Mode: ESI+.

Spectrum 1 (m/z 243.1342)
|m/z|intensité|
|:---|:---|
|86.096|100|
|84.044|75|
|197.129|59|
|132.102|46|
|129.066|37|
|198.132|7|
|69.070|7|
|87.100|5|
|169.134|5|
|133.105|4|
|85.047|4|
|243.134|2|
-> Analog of Pyroglutamylvaline (CC(C)C(NC(=O)C1CCC(=O)N1)C(=O)O); mass difference +14.0157, +CH2. 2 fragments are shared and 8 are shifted. Ion C11H19N2O4+, neutral C11H18N2O4. Likely change: one more CH2 (methylated form or homolog). The scaffold is a hypothesis. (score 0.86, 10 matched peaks). tR 425 s.
Peaks: 243.134 C11H19N2O4+ precursor; 197.129 C10H17N2O2+ (CH2O2 lost); 169.134 C9H17N2O+ (C2H2O3 lost); 132.102 C6H14NO2+ (C5H5NO2 lost); 129.066 C5H9N2O2+ (C6H10O2 lost); 86.096 C5H12N+ (C6H7NO4 lost); 84.044 C4H6NO+ (C7H13NO3 lost); 69.070 C5H9+ (C6H10N2O4 lost)

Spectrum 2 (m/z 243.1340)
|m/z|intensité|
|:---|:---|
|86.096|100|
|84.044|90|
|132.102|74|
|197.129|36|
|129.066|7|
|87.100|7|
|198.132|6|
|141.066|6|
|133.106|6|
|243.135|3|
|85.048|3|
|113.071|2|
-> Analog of Pyroglutamylvaline (CC(C)C(NC(=O)C1CCC(=O)N1)C(=O)O); mass difference +14.0157, +CH2. 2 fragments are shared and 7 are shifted. Likely C11H18N2O4, observed as [M+H]+. Reads as one more CH2 (methylated form or homolog). The formula is firmer than the structure. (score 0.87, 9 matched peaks). tR 440 s.
Peaks: 243.135 C11H19N2O4+ precursor; 197.129 C10H17N2O2+ (CH2O2 lost); 132.102 C6H14NO2+ (C5H5NO2 lost); 129.066 C5H9N2O2+ (C6H10O2 lost); 86.096 C5H12N+ (C6H7NO4 lost); 84.044 C4H6NO+ (C7H13NO3 lost)

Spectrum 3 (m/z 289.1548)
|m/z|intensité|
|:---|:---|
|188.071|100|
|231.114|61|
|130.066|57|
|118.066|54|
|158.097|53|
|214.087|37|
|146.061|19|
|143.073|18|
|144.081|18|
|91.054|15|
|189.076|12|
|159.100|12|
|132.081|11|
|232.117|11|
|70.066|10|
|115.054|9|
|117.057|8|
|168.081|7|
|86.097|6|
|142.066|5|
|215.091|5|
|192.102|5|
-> Level 3: C16H20N2O3 | [M+H]+ | C(C)(=O)CC(C)NC(Cc1c[nH]c2ccccc12)C(=O)O or isomer. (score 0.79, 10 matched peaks). tR 450 s.
Peaks: 231.114 C13H15N2O2+ (C3H6O lost); 214.087 C13H12NO2+ (C3H9NO lost); 188.071 C11H10NO2+ (C5H11NO lost); 168.081 C12H10N+ (C4H11NO3 lost); 158.097 C11H12N+ (C5H9NO3 lost); 146.061 C9H8NO+ (C7H13NO2 lost); 144.081 C10H10N+ (C6H11NO3 lost); 132.081 C9H10N+ (C7H11NO3 lost); 130.066 C9H8N+ (C7H13NO3 lost); 118.066 C8H8N+ (C8H13NO3 lost); 70.066 C4H8N+

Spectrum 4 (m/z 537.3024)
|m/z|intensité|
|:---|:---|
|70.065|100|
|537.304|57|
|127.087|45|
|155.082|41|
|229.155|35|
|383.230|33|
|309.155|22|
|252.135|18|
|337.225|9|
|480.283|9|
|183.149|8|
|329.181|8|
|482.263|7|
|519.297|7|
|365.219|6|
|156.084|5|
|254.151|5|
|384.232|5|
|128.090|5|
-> C25H41N6O7+; most likely C25H40N6O7 as [M+H]+. No structure assigned. Class: Polypeptides. (p = 1.00). tR 451 s.
Peaks: 537.304 C25H41N6O7+ precursor; 519.297 C25H39N6O6+ (H2O lost); 482.263 C22H36N5O7+ (C3H5N lost); 480.283 C23H38N5O6+ (C2H3NO lost); 329.181 C14H25N4O5+; 309.155 C14H21N4O4+; 252.135 C12H18N3O3+; 229.155 C11H21N2O3+; 183.149 C10H19N2O+; 155.082 C7H11N2O2+; 127.087 C6H11N2O+; 70.065 C4H8N+

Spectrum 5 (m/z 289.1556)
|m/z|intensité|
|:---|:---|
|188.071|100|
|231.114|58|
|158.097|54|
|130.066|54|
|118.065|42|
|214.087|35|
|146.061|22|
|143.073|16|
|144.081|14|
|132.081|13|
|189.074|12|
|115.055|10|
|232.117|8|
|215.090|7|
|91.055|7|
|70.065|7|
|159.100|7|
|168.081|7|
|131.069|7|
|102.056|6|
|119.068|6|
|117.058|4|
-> Level 3: C16H20N2O3 | [M+H]+ | c1[nH]c2ccccc2c1CC(NC(C)CC(C)=O)C(=O)O or isomer. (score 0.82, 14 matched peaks). tR 452 s.
Peaks: 231.114 C13H15N2O2+ (C3H6O lost); 214.087 C13H12NO2+ (C3H9NO lost); 188.071 C11H10NO2+ (C5H11NO lost); 168.081 C12H10N+ (C4H11NO3 lost); 158.097 C11H12N+ (C5H9NO3 lost); 146.061 C9H8NO+ (C7H13NO2 lost); 144.081 C10H10N+ (C6H11NO3 lost); 132.081 C9H10N+ (C7H11NO3 lost); 130.066 C9H8N+ (C7H13NO3 lost); 118.065 C8H8N+ (C8H13NO3 lost); 102.056 C4H8NO2+ (C12H13NO lost); 70.065 C4H8N+

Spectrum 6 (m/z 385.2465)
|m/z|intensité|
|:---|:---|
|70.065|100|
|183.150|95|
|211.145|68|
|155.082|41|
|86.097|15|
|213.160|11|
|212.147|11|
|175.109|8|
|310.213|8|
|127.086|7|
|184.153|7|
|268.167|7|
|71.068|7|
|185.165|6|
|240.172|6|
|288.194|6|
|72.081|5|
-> C18H33N4O5+; most likely C18H32N4O5 as [M+H]+. No structure assigned. Class: Polypeptides. (p = 0.94). tR 447 s.
Candidates for C18H32N4O5 [M+H]+, with the chance of each: CCC(C)C(NC(=O)C1CCCN1)C(=O)NC(C(=O)NCC(=O)O)C(C)C (in silico): 0.14; CC(C)CC(NC(=O)C1CCCN1)C(=O)NC(C(=O)NCC(=O)O)C(C)C (in silico): 0.07; other: 0.79
Peaks: 310.213 C16H28N3O3+ (C2H5NO2 lost); 268.167 C13H22N3O3+ (C5H11NO2 lost); 213.160 C11H21N2O2+ (C7H12N2O3 lost); 211.145 C11H19N2O2+ (C7H14N2O3 lost); 185.165 C10H21N2O+; 183.150 C10H19N2O+; 175.109 C7H15N2O3+; 155.082 C7H11N2O2+; 127.086 C6H11N2O+; 86.097 C5H12N+; 72.081 C4H10N+; 70.065 C4H8N+

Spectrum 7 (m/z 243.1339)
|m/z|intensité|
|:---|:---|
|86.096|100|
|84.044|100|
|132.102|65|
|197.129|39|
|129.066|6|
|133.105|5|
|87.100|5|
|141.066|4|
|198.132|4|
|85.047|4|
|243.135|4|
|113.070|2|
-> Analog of Pyroglutamylvaline (CC(C)C(NC(=O)C1CCC(=O)N1)C(=O)O); mass difference +14.0157, +CH2. 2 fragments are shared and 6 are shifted. Likely C11H18N2O4, observed as [M+H]+. Probably one more CH2 (methylated form or homolog); the site is not known. Treat the relationship as a lead only. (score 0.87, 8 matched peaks). tR 444 s.
Peaks: 243.135 C11H19N2O4+ precursor; 197.129 C10H17N2O2+ (CH2O2 lost); 132.102 C6H14NO2+ (C5H5NO2 lost); 129.066 C5H9N2O2+ (C6H10O2 lost); 86.096 C5H12N+ (C6H7NO4 lost); 84.044 C4H6NO+ (C7H13NO3 lost)

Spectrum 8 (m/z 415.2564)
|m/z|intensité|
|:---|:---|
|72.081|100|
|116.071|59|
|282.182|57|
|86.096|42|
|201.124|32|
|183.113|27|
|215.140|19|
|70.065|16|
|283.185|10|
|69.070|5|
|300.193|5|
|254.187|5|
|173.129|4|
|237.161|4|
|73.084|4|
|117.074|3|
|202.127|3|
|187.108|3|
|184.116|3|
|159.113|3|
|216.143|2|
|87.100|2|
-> C19H35N4O6+; most likely C19H34N4O6 as [M+H]+. No structure assigned. Class: Polypeptides. (p = 1.00). tR 420 s.
Candidates for C19H34N4O6 [M+H]+, with the chance of each: CCC(C)C(N)C(=O)NC(CO)C(=O)NC(C(=O)N1CCCC1C(=O)O)C(C)C (in silico): 0.16; other: 0.84
Peaks: 300.193 C14H26N3O4+ (C5H9NO2 lost); 282.182 C14H24N3O3+ (C5H11NO3 lost); 254.187 C13H24N3O2+ (C6H11NO4 lost); 237.161 C13H21N2O2+ (C6H14N2O4 lost); 215.140 C10H19N2O3+; 201.124 C9H17N2O3+; 183.113 C9H15N2O2+; 173.129 C8H17N2O2+; 116.071 C5H10NO2+; 86.096 C5H12N+; 72.081 C4H10N+; 70.065 C4H8N+; 69.070 C5H9+

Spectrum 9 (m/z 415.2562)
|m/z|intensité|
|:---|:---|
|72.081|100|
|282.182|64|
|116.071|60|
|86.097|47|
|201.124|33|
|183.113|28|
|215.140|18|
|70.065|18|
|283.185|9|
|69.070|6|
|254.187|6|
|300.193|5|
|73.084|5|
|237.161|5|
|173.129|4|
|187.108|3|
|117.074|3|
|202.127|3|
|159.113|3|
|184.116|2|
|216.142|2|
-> C19H35N4O6+; most likely C19H34N4O6 as [M+H]+. No structure assigned. Class: Polypeptides. (p = 1.00). tR 419 s.
Candidates for C19H34N4O6 [M+H]+, with the chance of each: CCC(C)C(N)C(=O)NC(CO)C(=O)NC(C(=O)N1CCCC1C(=O)O)C(C)C (in silico): 0.16; other: 0.84
Peaks: 282.182 C14H24N3O3+ (C5H11NO3 lost); 254.187 C13H24N3O2+ (C6H11NO4 lost); 237.161 C13H21N2O2+ (C6H14N2O4 lost); 215.140 C10H19N2O3+; 201.124 C9H17N2O3+; 183.113 C9H15N2O2+; 173.129 C8H17N2O2+; 116.071 C5H10NO2+; 86.097 C5H12N+; 72.081 C4H10N+; 70.065 C4H8N+; 69.070 C5H9+

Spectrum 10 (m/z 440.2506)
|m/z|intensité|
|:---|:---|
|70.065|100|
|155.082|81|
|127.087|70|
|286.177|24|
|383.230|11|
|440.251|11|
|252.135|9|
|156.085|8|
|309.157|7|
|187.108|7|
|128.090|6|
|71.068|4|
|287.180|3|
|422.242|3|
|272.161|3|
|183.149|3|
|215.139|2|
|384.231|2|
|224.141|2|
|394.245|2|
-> C20H34N5O6+; most likely C20H33N5O6 as [M+H]+. No structure assigned. Class: Polypeptides. (p = 0.97). tR 443 s.
Candidates for C20H33N5O6 [M+H]+, with the chance of each: CCC(C)C(NC(=O)C1CCCN1C(=O)C1CCCN1C(=O)CN)C(=O)NCC(=O)O (in silico): 0.08; CC(C)CC(NC(=O)C1CCCN1C(=O)C1CCCN1C(=O)CN)C(=O)NCC(=O)O (in silico): 0.04; other: 0.88
Peaks: 440.251 C20H34N5O6+ precursor; 383.230 C18H31N4O5+ (C2H3NO lost); 309.157 C14H21N4O4+ (C6H13NO2 lost); 286.177 C13H24N3O4+ (C7H10N2O2 lost); 252.135 C12H18N3O3+ (C8H16N2O3 lost); 187.108 C8H15N2O3+; 155.082 C7H11N2O2+; 127.087 C6H11N2O+; 70.065 C4H8N+

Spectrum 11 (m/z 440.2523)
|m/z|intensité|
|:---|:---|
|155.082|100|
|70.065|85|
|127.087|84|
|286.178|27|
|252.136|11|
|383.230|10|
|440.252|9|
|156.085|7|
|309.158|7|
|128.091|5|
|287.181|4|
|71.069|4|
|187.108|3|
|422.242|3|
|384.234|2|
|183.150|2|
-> C20H34N5O6+; most likely C20H33N5O6 as [M+H]+. No structure assigned. Class: Polypeptides. (p = 0.98). tR 447 s.
Candidates for C20H33N5O6 [M+H]+, with the chance of each: CCC(C)C(NC(=O)C1CCCN1C(=O)C1CCCN1C(=O)CN)C(=O)NCC(=O)O (in silico): 0.08; CC(C)CC(NC(=O)C1CCCN1C(=O)C1CCCN1C(=O)CN)C(=O)NCC(=O)O (in silico): 0.04; other: 0.88
Peaks: 440.252 C20H34N5O6+ precursor; 383.230 C18H31N4O5+ (C2H3NO lost); 155.082 C7H11N2O2+; 127.087 C6H11N2O+; 70.065 C4H8N+

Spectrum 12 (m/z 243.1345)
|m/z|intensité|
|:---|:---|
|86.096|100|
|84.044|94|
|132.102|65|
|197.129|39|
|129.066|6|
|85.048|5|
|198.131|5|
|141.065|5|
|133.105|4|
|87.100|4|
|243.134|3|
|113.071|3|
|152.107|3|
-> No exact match. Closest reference: Pyroglutamylvaline, CC(C)C(NC(=O)C1CCC(=O)N1)C(=O)O ([M+H]+ 229.1183), shifted by +14.0157 (+CH2). (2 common, 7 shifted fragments) Ion C11H19N2O4+, neutral C11H18N2O4. Reads as one more CH2 (methylated form or homolog). The formula is firmer than the structure. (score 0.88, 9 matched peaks). tR 440 s.
Peaks: 243.134 C11H19N2O4+ precursor; 197.129 C10H17N2O2+ (CH2O2 lost); 152.107 C9H14NO+ (C2H5NO3 lost); 132.102 C6H14NO2+ (C5H5NO2 lost); 129.066 C5H9N2O2+ (C6H10O2 lost); 86.096 C5H12N+ (C6H7NO4 lost); 84.044 C4H6NO+ (C7H13NO3 lost)

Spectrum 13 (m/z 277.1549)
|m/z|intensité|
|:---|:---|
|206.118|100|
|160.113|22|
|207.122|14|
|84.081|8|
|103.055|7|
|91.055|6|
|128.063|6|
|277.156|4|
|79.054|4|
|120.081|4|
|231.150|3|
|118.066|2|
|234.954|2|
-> C15H21N2O3+; most likely C15H20N2O3 as [M+H]+. No structure assigned. Class: Carboxylic acids and derivatives. (p = 0.85). tR 450 s.
Candidates for C15H20N2O3 [M+H]+, with the chance of each: CC1NC(C)(C)N(C(Cc2ccccc2)C(=O)O)C1=O: 0.06; CC(N)C(=O)N1CCC(C(=O)O)(c2ccccc2)CC1: 0.04; other: 0.90
Peaks: 277.156 C15H21N2O3+ precursor; 206.118 C12H16NO2+ (C3H5NO lost); 160.113 C11H14N+ (C4H7NO3 lost); 103.055 C8H7+ (C7H14N2O3 lost); 91.055 C7H7+ (C8H14N2O3 lost); 84.081 C5H10N+ (C10H11NO3 lost)

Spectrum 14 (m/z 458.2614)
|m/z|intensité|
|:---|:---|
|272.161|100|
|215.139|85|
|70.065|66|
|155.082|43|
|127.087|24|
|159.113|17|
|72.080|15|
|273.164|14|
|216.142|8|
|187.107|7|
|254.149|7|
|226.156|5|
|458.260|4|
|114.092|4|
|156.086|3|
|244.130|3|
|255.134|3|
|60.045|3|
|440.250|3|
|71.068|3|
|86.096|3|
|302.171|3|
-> C20H36N5O7+; most likely C20H35N5O7 as [M+H]+. No structure assigned. Class: Polypeptides. (p = 0.99). tR 424 s.
Candidates for C20H35N5O7 [M+H]+, with the chance of each: CC(C)C(NC(=O)C1CCCN1C(=O)CNC(=O)C(NC(=O)C(N)CO)C(C)C)C(=O)O (in silico): 0.17; other: 0.83
Peaks: 458.260 C20H36N5O7+ precursor; 272.161 C12H22N3O4+ (C8H14N2O3 lost); 254.149 C12H20N3O3+; 226.156 C11H20N3O2+; 215.139 C10H19N2O3+; 187.107 C8H15N2O3+; 159.113 C7H15N2O2+; 155.082 C7H11N2O2+; 127.087 C6H11N2O+; 114.092 C6H12NO+; 72.080 C4H10N+; 70.065 C4H8N+

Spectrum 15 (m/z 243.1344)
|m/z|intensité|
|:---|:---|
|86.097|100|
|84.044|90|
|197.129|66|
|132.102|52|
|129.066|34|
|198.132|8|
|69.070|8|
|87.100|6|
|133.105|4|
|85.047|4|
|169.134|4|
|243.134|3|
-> Level 3: related to the [M+H]+ ion of Pyroglutamylvaline, CC(C)C(NC(=O)C1CCC(=O)N1)C(=O)O, with +CH2 (+14.0157 Da). (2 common, 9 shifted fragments) That gives C11H18N2O4 ([M+H]+). Probably one more CH2 (methylated form or homolog); the site is not known. The link is tentative. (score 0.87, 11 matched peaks). tR 426 s.
Peaks: 243.134 C11H19N2O4+ precursor; 197.129 C10H17N2O2+ (CH2O2 lost); 169.134 C9H17N2O+ (C2H2O3 lost); 132.102 C6H14NO2+ (C5H5NO2 lost); 129.066 C5H9N2O2+ (C6H10O2 lost); 86.097 C5H12N+ (C6H7NO4 lost); 84.044 C4H6NO+ (C7H13NO3 lost); 69.070 C5H9+ (C6H10N2O4 lost)

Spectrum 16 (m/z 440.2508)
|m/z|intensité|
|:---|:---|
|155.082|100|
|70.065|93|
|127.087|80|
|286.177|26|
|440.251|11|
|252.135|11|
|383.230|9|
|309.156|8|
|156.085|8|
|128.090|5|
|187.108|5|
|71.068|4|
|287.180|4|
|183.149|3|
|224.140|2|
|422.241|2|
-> C20H34N5O6+; most likely C20H33N5O6 as [M+H]+. No structure assigned. Class: Polypeptides. (p = 0.97). tR 444 s.
Candidates for C20H33N5O6 [M+H]+, with the chance of each: CCC(C)C(NC(=O)C1CCCN1C(=O)C1CCCN1C(=O)CN)C(=O)NCC(=O)O (in silico): 0.08; CC(C)CC(NC(=O)C1CCCN1C(=O)C1CCCN1C(=O)CN)C(=O)NCC(=O)O (in silico): 0.04; other: 0.88
Peaks: 440.251 C20H34N5O6+ precursor; 383.230 C18H31N4O5+ (C2H3NO lost); 309.156 C14H21N4O4+ (C6H13NO2 lost); 286.177 C13H24N3O4+ (C7H10N2O2 lost); 252.135 C12H18N3O3+ (C8H16N2O3 lost); 187.108 C8H15N2O3+; 155.082 C7H11N2O2+; 127.087 C6H11N2O+; 70.065 C4H8N+

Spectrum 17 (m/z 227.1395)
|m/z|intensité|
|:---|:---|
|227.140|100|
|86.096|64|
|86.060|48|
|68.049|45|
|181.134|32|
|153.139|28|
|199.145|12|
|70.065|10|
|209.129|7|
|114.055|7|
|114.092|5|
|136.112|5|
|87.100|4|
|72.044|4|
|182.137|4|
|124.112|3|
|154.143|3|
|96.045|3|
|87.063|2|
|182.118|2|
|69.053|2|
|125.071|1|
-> Composition C11H19N2O3+; not identified further. Class: Carboxylic acids and derivatives. (p = 1.00). tR 420 s.
Peaks: 227.140 C11H19N2O3+ precursor; 209.129 C11H17N2O2+ (H2O lost); 199.145 C10H19N2O2+ (CO lost); 181.134 C10H17N2O+ (CH2O2 lost); 153.139 C9H17N2+ (C2H2O3 lost); 136.112 C9H14N+ (C2H5NO3 lost); 124.112 C8H14N+ (C3H5NO3 lost); 114.092 C6H12NO+ (C5H7NO2 lost); 114.055 C5H8NO2+ (C6H11NO lost); 96.045 C5H6NO+ (C6H13NO2 lost); 86.096 C5H12N+ (C6H7NO3 lost); 86.060 C4H8NO+ (C7H11NO2 lost); 72.044 C3H6NO+ (C8H13NO2 lost); 70.065 C4H8N+ (C7H11NO3 lost); 68.049 C4H6N+ (C7H13NO3 lost)

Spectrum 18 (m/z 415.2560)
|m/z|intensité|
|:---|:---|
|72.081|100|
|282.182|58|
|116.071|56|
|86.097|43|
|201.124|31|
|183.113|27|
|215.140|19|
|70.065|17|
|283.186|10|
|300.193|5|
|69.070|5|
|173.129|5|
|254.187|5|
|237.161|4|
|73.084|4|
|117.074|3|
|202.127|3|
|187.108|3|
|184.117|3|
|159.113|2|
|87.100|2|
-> C19H35N4O6+; most likely C19H34N4O6 as [M+H]+. No structure assigned. Class: Polypeptides. (p = 1.00). tR 422 s.
Candidates for C19H34N4O6 [M+H]+, with the chance of each: CCC(C)C(N)C(=O)NC(CO)C(=O)NC(C(=O)N1CCCC1C(=O)O)C(C)C (in silico): 0.16; other: 0.84
Peaks: 300.193 C14H26N3O4+ (C5H9NO2 lost); 282.182 C14H24N3O3+ (C5H11NO3 lost); 254.187 C13H24N3O2+ (C6H11NO4 lost); 237.161 C13H21N2O2+ (C6H14N2O4 lost); 215.140 C10H19N2O3+; 201.124 C9H17N2O3+; 183.113 C9H15N2O2+; 173.129 C8H17N2O2+; 116.071 C5H10NO2+; 86.097 C5H12N+; 72.081 C4H10N+; 70.065 C4H8N+; 69.070 C5H9+

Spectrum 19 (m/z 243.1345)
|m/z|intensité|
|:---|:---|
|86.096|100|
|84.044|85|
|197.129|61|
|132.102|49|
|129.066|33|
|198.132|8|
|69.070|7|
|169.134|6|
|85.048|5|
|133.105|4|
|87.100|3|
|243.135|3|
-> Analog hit: Pyroglutamylvaline | CC(C)C(NC(=O)C1CCC(=O)N1)C(=O)O | [M+H]+ | delta +14.0157 | +CH2. (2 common, 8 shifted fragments) So [M+H]+ of C11H18N2O4. Probably one more CH2 (methylated form or homolog); the site is not known. The scaffold is a hypothesis. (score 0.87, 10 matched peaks). tR 428 s.
Peaks: 243.135 C11H19N2O4+ precursor; 197.129 C10H17N2O2+ (CH2O2 lost); 169.134 C9H17N2O+ (C2H2O3 lost); 132.102 C6H14NO2+ (C5H5NO2 lost); 129.066 C5H9N2O2+ (C6H10O2 lost); 86.096 C5H12N+ (C6H7NO4 lost); 84.044 C4H6NO+ (C7H13NO3 lost); 69.070 C5H9+ (C6H10N2O4 lost)

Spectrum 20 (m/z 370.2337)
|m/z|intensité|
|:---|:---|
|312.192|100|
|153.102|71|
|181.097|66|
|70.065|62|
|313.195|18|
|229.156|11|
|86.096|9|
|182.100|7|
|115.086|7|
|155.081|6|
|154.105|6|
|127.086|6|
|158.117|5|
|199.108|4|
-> C18H32N3O5+; most likely C18H31N3O5 as [M+H]+. No structure assigned. (p = 0.95). tR 435 s.
Peaks: 312.192 C15H26N3O4+ (C3H6O lost); 229.156 C11H21N2O3+ (C7H11NO2 lost); 181.097 C9H13N2O2+ (C9H19NO3 lost); 158.117 C8H16NO2+; 155.081 C7H11N2O2+; 153.102 C8H13N2O+; 127.086 C6H11N2O+; 115.086 C5H11N2O+; 86.096 C5H12N+; 70.065 C4H8N+

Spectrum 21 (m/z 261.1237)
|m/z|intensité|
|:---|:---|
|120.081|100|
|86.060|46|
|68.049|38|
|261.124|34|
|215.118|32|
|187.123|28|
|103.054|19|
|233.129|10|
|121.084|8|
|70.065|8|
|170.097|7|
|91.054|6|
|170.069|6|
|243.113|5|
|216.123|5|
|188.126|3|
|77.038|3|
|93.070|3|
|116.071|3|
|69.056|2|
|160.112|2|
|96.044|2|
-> Composition C14H17N2O3+; not identified further. Class: Carboxylic acids and derivatives. (p = 1.00). tR 437 s.
Peaks: 261.124 C14H17N2O3+ precursor; 243.113 C14H15N2O2+ (H2O lost); 233.129 C13H17N2O2+ (CO lost); 215.118 C13H15N2O+ (CH2O2 lost); 187.123 C12H15N2+ (C2H2O3 lost); 170.097 C12H12N+ (C2H5NO3 lost); 120.081 C8H10N+ (C6H7NO3 lost); 103.054 C8H7+ (C6H10N2O3 lost); 91.054 C7H7+ (C7H10N2O3 lost); 86.060 C4H8NO+ (C10H9NO2 lost); 70.065 C4H8N+ (C10H9NO3 lost); 68.049 C4H6N+ (C10H11NO3 lost)

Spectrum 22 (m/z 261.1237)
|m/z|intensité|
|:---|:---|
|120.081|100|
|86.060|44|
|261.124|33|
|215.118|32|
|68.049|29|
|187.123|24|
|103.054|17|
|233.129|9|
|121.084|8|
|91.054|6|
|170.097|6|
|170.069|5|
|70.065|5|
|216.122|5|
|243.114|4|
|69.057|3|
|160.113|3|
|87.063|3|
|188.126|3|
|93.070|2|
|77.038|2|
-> Composition C14H17N2O3+; not identified further. Class: Carboxylic acids and derivatives. (p = 1.00). tR 439 s.
Peaks: 261.124 C14H17N2O3+ precursor; 233.129 C13H17N2O2+ (CO lost); 215.118 C13H15N2O+ (CH2O2 lost); 187.123 C12H15N2+ (C2H2O3 lost); 170.097 C12H12N+ (C2H5NO3 lost); 120.081 C8H10N+ (C6H7NO3 lost); 103.054 C8H7+ (C6H10N2O3 lost); 91.054 C7H7+ (C7H10N2O3 lost); 86.060 C4H8NO+ (C10H9NO2 lost); 70.065 C4H8N+ (C10H9NO3 lost); 68.049 C4H6N+ (C10H11NO3 lost)

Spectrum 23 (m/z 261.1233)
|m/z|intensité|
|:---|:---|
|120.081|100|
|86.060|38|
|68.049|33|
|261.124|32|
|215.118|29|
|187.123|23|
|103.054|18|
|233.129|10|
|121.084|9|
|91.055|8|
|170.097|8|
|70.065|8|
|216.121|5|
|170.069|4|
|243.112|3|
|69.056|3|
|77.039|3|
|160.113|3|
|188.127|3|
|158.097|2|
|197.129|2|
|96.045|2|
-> Composition C14H17N2O3+; not identified further. Class: Carboxylic acids and derivatives. (p = 1.00). tR 441 s.
Peaks: 261.124 C14H17N2O3+ precursor; 233.129 C13H17N2O2+ (CO lost); 215.118 C13H15N2O+ (CH2O2 lost); 187.123 C12H15N2+ (C2H2O3 lost); 170.097 C12H12N+ (C2H5NO3 lost); 120.081 C8H10N+ (C6H7NO3 lost); 103.054 C8H7+ (C6H10N2O3 lost); 91.055 C7H7+ (C7H10N2O3 lost); 86.060 C4H8NO+ (C10H9NO2 lost); 70.065 C4H8N+ (C10H9NO3 lost); 68.049 C4H6N+ (C10H11NO3 lost)

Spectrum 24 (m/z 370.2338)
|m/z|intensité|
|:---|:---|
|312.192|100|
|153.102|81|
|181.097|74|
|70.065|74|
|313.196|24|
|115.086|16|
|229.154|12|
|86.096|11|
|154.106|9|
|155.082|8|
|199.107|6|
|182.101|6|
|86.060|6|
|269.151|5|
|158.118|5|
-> C18H32N3O5+; most likely C18H31N3O5 as [M+H]+. No structure assigned. (p = 0.95). tR 433 s.
Peaks: 312.192 C15H26N3O4+ (C3H6O lost); 269.151 C13H21N2O4+ (C5H11NO lost); 229.154 C11H21N2O3+ (C7H11NO2 lost); 199.107 C9H15N2O3+ (C9H17NO2 lost); 181.097 C9H13N2O2+ (C9H19NO3 lost); 158.118 C8H16NO2+; 155.082 C7H11N2O2+; 153.102 C8H13N2O+; 115.086 C5H11N2O+; 86.096 C5H12N+; 86.060 C4H8NO+; 70.065 C4H8N+

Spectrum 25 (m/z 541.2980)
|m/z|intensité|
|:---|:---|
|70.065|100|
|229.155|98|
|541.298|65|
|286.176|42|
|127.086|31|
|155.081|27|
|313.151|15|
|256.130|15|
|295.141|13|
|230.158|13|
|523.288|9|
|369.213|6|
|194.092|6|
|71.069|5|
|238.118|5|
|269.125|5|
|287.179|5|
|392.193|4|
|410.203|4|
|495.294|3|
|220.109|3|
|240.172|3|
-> C24H41N6O8+; most likely C24H40N6O8 as [M+H]+. No structure assigned. Class: Polypeptides. (p = 0.99). tR 434 s.
Peaks: 541.298 C24H41N6O8+ precursor; 523.288 C24H39N6O7+ (H2O lost); 392.193 C18H26N5O5+ (C6H15NO3 lost); 369.213 C17H29N4O5+ (C7H12N2O3 lost); 313.151 C13H21N4O5+; 286.176 C13H24N3O4+; 256.130 C11H18N3O4+; 238.118 C11H16N3O3+; 229.155 C11H21N2O3+; 194.092 C9H12N3O2+; 155.081 C7H11N2O2+; 127.086 C6H11N2O+; 70.065 C4H8N+

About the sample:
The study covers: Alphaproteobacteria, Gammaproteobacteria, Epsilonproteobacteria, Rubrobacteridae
Acquired on: maXis
Method: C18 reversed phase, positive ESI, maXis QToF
Material: bacterial cells
Extract: acetone extract of biomass
Study: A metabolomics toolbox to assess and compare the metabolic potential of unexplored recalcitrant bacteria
